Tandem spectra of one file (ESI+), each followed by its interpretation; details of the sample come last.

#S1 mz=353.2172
major (above 20% of base peak): 87.044 [C4H7O2+], 133.086 [C6H13O3+], 89.060 [C4H9O2+], 127.075 [C7H11O2+], 113.060 [C6H9O2+], 219.122 [C10H19O5+] | moderate (5-20%): 335.149, 336.148, 317.138, 335.209, 289.144, 229.123, 85.065 [C5H9O+], 109.065 [C7H9O+], 271.133, 159.117 [C12H15+], 123.080 [C8H11O+], 107.086 [C8H11+], 277.165 [C13H25O6+ (C3H8O2 lost)], 173.117 [C9H17O3+] | minor (below 5%): 215.107, 173.096 [C12H13O+], 187.112 [C13H15O+], 135.080 [C9H11O+], 275.128, 145.101 [C11H13+], 318.137, 259.155 [C13H23O5+ (C3H10O3 lost)], 289.108
What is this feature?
C16H33O8+; most likely C16H32O8 as [M+H]+. No structure assigned. Confidence 0.96. It comes off at 4.8 min.

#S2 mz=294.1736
major (above 20% of base peak): 294.174 [C13H28NO4S+ (precursor)], 174.149 [C9H20NO2+], 75.027 [C3H7S+], 119.016 [C4H7O2S+], 98.097 [C6H12N+], 156.138 [C9H18NO+], 252.127 [C10H22NO4S+ (C3H6 lost)], 116.107 [C6H14NO+] | moderate (5-20%): 161.063 [C7H13O2S+], 134.118 [C6H16NO2+], 117.073 [C6H13S+], 114.092 [C6H12NO+], 276.166 | minor (below 5%): 99.044 [C5H7O2+], 259.156, 208.137 [C9H22NO2S+ (C4H6O2 lost)], 276.124
Which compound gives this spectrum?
Ion formula probably C13H28NO4S+. Confidence 0.75. It comes off at 4.8 min.

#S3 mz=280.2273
major (above 20% of base peak): 151.076 [C9H11O2+], 130.159 [C8H20N+], 109.065 [C7H9O+], 280.228 [C17H30NO2+ (precursor)], 227.128, 245.139 | moderate (5-20%): 189.112, 125.096 [C8H13O+], 97.101 [C7H13+], 133.065 [C9H9O+], 171.102, 187.097, 91.054 [C7H7+]
Best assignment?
C17H30NO2+; most likely C17H29NO2 as [M+H]+. No structure assigned. Confidence 0.95. It comes off at 5.0 min.

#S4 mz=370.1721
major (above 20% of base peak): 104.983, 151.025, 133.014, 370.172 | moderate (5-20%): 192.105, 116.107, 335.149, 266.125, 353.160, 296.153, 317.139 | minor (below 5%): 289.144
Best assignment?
No annotation. It comes off at 5.1 min.

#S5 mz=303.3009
major (above 20% of base peak): 170.190 [C11H24N+], 174.149 [C9H20NO2+] | moderate (5-20%): 303.301 [C17H39N2O2+ (precursor)], 128.143 [C8H18N+], 156.139 [C9H18NO+], 285.152, 267.141
Annotation?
C17H39N2O2+; most likely C17H38N2O2 as [M+H]+. No structure assigned. Likely class: Organonitrogen compounds. Confidence 0.93. It comes off at 5.1 min.
Possible structures for C17H38N2O2 [M+H]+ (probability): CCCCN(CCCC)CC(C)N(CC(C)O)CC(C)O: 0.11; CCCCN(CCCC)C(C)CN(CC(C)O)CC(C)O: 0.03; CCCCN(CCCC)C(CC)N(CC(C)O)CC(C)O (in silico): 0.03; CCCCN(CCCC)CCCN(CC(C)O)CC(C)O: 0.03; other: 0.80

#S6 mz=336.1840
major (above 20% of base peak): 117.037 [C5H9OS+], 336.183 [C15H30NO5S+ (precursor)], 75.027 [C3H7S+], 232.137 [C11H22NO2S+], 116.107 [C6H14NO+], 158.118 [C8H16NO2+] | moderate (5-20%): 98.097 [C6H12N+], 319.155, 220.155 [C10H22NO4+], 301.145, 294.138 [C12H24NO5S+ (C3H6 lost)], 190.126 [C9H20NOS+], 174.149 [C9H20NO2+], 101.060 [C5H9O2+], 142.159 [C9H20N+], 103.039 [C4H7O3+], 160.097 [C7H14NO3+], 318.135, 318.173, 123.117 [C9H15+], 129.091 [C7H13O2+], 107.086 [C8H11+] | minor (below 5%): 124.120, 319.119
Best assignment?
Ion formula probably C15H30NO5S+. Confidence 0.88. It comes off at 5.3 min.

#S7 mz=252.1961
major (above 20% of base peak): 177.128 [C12H17O+ (C3H9NO lost)], 76.076 [C3H10NO+] | moderate (5-20%): 252.197 [C15H26NO2+ (precursor)]
Which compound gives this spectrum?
The ion is C15H26NO2+. Confidence 1.00. It comes off at 6.0 min.

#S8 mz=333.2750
major (above 20% of base peak): 160.133 [C8H18NO2+], 200.165 [C11H22NO2+], 333.275 [C17H37N2O4+ (precursor)] | moderate (5-20%): 142.123 [C8H16NO+], 84.081 [C5H10N+] | minor (below 5%): 214.180 [C12H24NO2+], 102.091 [C5H12NO+]
Which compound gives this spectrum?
The ion is C17H37N2O4+. This ion alone may not settle the call. Confidence 0.92. It comes off at 6.3 min.

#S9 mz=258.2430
major (above 20% of base peak): 129.091 [C7H13O2+], 258.243 [C15H32NO2+ (precursor)], 156.175 [C10H22N+]
Which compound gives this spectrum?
C15H32NO2+; most likely C15H31NO2 as [M+H]+. No structure assigned. Confidence 0.90. It comes off at 6.6 min.

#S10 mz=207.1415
major (above 20% of base peak): 77.006 [C2H5OS+], 207.141 [C10H23O2S+ (precursor)] | moderate (5-20%): 149.096, 189.127, 147.117, 161.097, 107.086 [C8H11+], 121.101 [C9H13+ (CH10O2S lost)], 161.133, 119.086, 105.070, 147.081, 165.128 | minor (below 5%): 99.044, 109.065, 133.101, 93.070 [C7H9+], 189.091
Identity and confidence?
The ion is C10H23O2S+. This ion alone may not settle the call. Confidence 0.97. It comes off at 7.4 min.

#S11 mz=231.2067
major (above 20% of base peak): 156.138 [C9H18NO+ (C3H9NO lost)], 231.207 [C12H27N2O2+ (precursor)] | moderate (5-20%): 213.128, 119.085 [C9H11+], 100.076 [C5H10NO+], 189.127, 171.117, 173.096, 185.132, 181.105 | minor (below 5%): 95.049 [C6H7O+], 130.159 [C8H20N+], 157.101, 203.143, 214.180 [C12H24NO2+ (NH3 lost)]
What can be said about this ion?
C12H27N2O2+; most likely C12H26N2O2 as [M+H]+. No structure assigned. Confidence 0.96. It comes off at 7.7 min.
Possible structures for C12H26N2O2 [M+H]+ (probability): 1,1-dibutyl-3-(3-hydroxypropyl)urea, CCCCN(CCCC)C(=O)NCCCO: 0.10; other: 0.90

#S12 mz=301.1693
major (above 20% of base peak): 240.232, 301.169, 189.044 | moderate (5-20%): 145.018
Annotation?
Unassigned. It comes off at 8.5 min.

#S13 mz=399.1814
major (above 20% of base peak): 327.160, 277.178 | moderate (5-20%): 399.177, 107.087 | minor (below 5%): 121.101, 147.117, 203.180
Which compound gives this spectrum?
Unknown. It comes off at 8.5 min.

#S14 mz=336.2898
major (above 20% of base peak): 207.138 [C13H19O2+], 130.159 [C8H20N+], 336.289 [C21H38NO2+ (precursor)] | moderate (5-20%): 304.188, 177.128 [C12H17O+] | minor (below 5%): 207.096
Annotation?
The ion is C21H38NO2+. Confidence 0.99. It comes off at 8.7 min.

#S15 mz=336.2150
major (above 20% of base peak): 304.189 [C16H27NNaO3+ (CH4O lost)], 336.214 [C17H31NNaO4+ (precursor)], 207.138 [C13H19O2+], 243.159 [C13H23O4+ (C4H8NNa lost)], 130.159 [C8H20N+] | moderate (5-20%): 301.203, 229.143 [C12H21O4+], 207.097, 114.091 [C6H12NO+], 177.128 [C12H17O+], 163.112 [C11H15O+] | minor (below 5%): 135.117 [C10H15+], 155.143 [C10H19O+], 225.148 [C13H21O3+], 83.086 [C6H11+], 93.070 [C7H9+]
What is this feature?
The ion is C17H31NNaO4+. This ion alone may not settle the call. Confidence 0.92. It comes off at 8.7 min.

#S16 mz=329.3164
major (above 20% of base peak): 156.175 [C10H22N+], 200.164 [C11H22NO2+], 329.316 [C19H41N2O2+ (precursor)] | moderate (5-20%): 114.128 [C7H16N+], 100.112 [C6H14N+]
Identity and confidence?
C19H41N2O2+; most likely C19H40N2O2 as [M+H]+. No structure assigned. Likely class: Carboxylic acids and derivatives. Confidence 0.96. It comes off at 8.9 min.

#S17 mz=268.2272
major (above 20% of base peak): 268.228 [C16H30NO2+ (precursor)], 126.091 [C7H12NO+], 114.091 [C6H12NO+], 98.096 [C6H12N+] | moderate (5-20%): 95.086 [C7H11+], 236.165, 96.081 [C6H10N+], 81.070 [C6H9+], 250.217 [C16H28NO+ (H2O lost)], 123.080 [C8H11O+] | minor (below 5%): 240.232 [C15H30NO+ (CO lost)], 137.133 [C10H17+], 155.143 [C10H19O+], 152.107 [C9H14NO+], 79.055 [C6H7+], 84.081 [C5H10N+], 137.096 [C9H13O+], 233.154
Annotation?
The ion is C16H30NO2+. Confidence 0.99. It comes off at 9.0 min.

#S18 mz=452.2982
major (above 20% of base peak): 420.273 [C22H39NNaO5+ (CH4O lost)], 452.299 [C23H43NNaO6+ (precursor)] | moderate (5-20%): 95.086 [C7H11+] | minor (below 5%): 434.352, 107.086 [C8H11+], 194.115 [C9H17NNaO2+]
Which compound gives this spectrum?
C23H43NNaO6+; most likely C23H43NO6 as [M+Na]+. No structure assigned. Confidence 0.90. It comes off at 9.5 min.

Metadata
Source given for the study: environmental samples
Mass spectrometer: Q Exactive
Study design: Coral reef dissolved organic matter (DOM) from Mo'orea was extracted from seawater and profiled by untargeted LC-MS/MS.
Setting: coral reef, Mo'orea
Material: seawater DOM (PPL extract)
Method: Q Exactive LC-MS/MS, PPL extract
Study: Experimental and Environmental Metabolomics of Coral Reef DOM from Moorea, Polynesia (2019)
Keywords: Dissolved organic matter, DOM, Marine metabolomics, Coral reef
